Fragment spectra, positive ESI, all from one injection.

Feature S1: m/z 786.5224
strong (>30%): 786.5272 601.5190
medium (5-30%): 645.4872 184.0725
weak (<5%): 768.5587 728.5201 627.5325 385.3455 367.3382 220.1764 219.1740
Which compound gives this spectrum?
[M+H]+ of PS 36:3, C42H76NO10P. Estimated probability 0.99. tR 5.6 min.
Fragment ions: 184.0725: C5H15NO4P+; 385.3455: C27H45O+; 601.5190: C39H69O4+; 645.4872: C36H70O7P+; 728.5201: C40H75NO8P+ loss of C2H2O2; 786.5272: C42H77NO10P+ (precursor)

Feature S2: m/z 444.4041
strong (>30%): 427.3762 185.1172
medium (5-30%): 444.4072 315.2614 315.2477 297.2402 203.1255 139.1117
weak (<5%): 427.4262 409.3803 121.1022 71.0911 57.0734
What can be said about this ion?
C26H54NO4+; most likely C26H50O4 as [M+NH4]+. No structure assigned. Estimated probability 1.00. tR 5.5 min.
Ranked candidates for C26H50O4 [M+NH4]+: Dioctyl sebacate, CCCCCCCCOC(=O)CCCCCCCCC(=O)OCCCCCCCC: 0.30; bis (2ethylhexyl) sebacate, CCCCC(CC)COC(=O)CCCCCCCCC(=O)OCC(CC)CCCC: 0.09; bis(6-methylheptyl) decanedioate, CC(C)CCCCCOC(=O)CCCCCCCCC(=O)OCCCCCC(C)C: 0.07; other: 0.54
Fragment ions: 139.1117: C9H15O+; 185.1172: C10H17O3+; 427.3762: C26H51O4+ loss of NH3; 444.4072: C26H54NO4+ (precursor)

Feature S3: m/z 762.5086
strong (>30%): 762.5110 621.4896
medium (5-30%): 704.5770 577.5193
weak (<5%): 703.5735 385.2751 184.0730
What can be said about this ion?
PE 38:7, C43H72NO8P, [M+H]+; phosphatidylethanolamine by its class-specific fragments. Only the total of carbons and double bonds is known. tR 5.8 min.
Fragment ions: 577.5193: C37H69O4+; 621.4896: C41H65O4+; 762.5110: C43H73NO8P+ (precursor)

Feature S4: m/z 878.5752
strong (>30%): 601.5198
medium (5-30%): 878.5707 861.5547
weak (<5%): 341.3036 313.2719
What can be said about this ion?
C45H85NO13P+; most likely C45H81O13P as [M+NH4]+. No structure assigned. Estimated probability 1.00. tR 5.8 min.
Fragment ions: 601.5198: C39H69O4+; 861.5547: C45H82O13P+ loss of NH3; 878.5707: C45H85NO13P+ (precursor)

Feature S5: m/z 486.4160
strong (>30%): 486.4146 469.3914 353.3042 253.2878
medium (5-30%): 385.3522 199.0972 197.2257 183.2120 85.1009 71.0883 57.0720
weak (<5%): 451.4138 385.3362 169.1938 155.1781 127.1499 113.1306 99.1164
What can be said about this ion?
C28H56NO5+; most likely C28H52O5 as [M+NH4]+. No structure assigned. Estimated probability 0.97. tR 5.8 min.
Fragment ions: 85.1009: C6H13+; 99.1164: C7H15+; 183.2120: C13H27+; 197.2257: C14H29+; 199.0972: C10H15O4+; 253.2878: C18H37+; 353.3042: C22H41O3+; 469.3914: C28H53O5+ loss of NH3; 486.4146: C28H56NO5+ (precursor)

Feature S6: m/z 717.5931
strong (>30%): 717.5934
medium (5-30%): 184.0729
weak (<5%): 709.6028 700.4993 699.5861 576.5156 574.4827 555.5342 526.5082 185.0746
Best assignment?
Fragments are those of a sphingomyelin. Mass fits SM 35:1;O2, C40H81N2O6P, as [M+H]+. Sum composition; the individual chains are not resolved. tR 5.8 min.
Fragment ions: 184.0729: C5H15NO4P+; 576.5156: C33H71NO4P+; 717.5934: C40H82N2O6P+ (precursor)

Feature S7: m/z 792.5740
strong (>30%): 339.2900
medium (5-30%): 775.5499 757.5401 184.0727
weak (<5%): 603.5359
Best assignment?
C42H83NO10P+; most likely C42H79O10P as [M+NH4]+. No structure assigned. Likely class: Glycerophospholipids. Estimated probability 0.97. tR 5.7 min.
Fragment ions: 184.0727: C5H15NO4P+; 339.2900: C21H39O3+; 757.5401: C42H78O9P+ loss of H2O + NH3; 775.5499: C42H80O10P+ loss of NH3

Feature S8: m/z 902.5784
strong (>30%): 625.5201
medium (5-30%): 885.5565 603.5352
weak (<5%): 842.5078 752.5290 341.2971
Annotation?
[M+NH4]+ of PI 38:5, C47H81O13P (rule-based lipid annotation). Sum composition; the individual chains are not resolved. tR 5.5 min.
Fragment ions: 603.5352: C39H71O4+

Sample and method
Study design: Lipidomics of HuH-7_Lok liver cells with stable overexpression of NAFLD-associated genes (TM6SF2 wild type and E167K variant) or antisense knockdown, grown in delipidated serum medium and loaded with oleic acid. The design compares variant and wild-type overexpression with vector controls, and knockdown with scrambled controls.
Sample: method: positive mode QTOF; run type: pooled QC
Study: Metabolomics Workbench ST000680 - GNPS - Functional genomics study on Non Alcoholic fatty liver disease (NAFLD) - part III
Keywords: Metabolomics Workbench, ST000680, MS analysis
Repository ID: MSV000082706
